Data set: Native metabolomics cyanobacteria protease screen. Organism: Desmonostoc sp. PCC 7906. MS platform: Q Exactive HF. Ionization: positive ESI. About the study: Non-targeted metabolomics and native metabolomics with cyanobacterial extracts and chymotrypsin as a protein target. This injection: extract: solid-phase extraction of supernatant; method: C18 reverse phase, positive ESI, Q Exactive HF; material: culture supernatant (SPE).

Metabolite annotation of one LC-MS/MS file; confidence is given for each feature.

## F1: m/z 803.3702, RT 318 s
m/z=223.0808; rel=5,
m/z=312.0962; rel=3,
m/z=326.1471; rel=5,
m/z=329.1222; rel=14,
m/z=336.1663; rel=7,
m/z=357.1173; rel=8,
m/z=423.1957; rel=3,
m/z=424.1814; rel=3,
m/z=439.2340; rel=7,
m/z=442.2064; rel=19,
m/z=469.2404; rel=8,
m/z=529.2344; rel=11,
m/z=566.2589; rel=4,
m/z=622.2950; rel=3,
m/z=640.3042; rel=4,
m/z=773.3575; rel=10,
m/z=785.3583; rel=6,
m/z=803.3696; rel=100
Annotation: Unassigned.

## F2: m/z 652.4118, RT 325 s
m/z=87.0443; rel=12; ann=C4H7O2+,
m/z=89.0602; rel=100; ann=C4H9O2+,
m/z=133.0861; rel=39; ann=C6H13O3+,
m/z=177.1119; rel=9; ann=C8H17O4+,
m/z=218.0403; rel=6,
m/z=218.0663; rel=4
Annotation: C28H58O15, [M+NH4]+: HO-PEG14-OH or an isomer (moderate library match). OCCOCCOCCOCCOCCOCCOCCOCCOCCOCCOCCOCCOCCOCCO

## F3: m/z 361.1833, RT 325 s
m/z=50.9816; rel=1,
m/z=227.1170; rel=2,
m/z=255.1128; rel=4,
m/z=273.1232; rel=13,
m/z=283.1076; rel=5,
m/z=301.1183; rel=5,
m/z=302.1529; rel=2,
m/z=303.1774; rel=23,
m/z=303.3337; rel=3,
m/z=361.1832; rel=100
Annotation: Unknown.
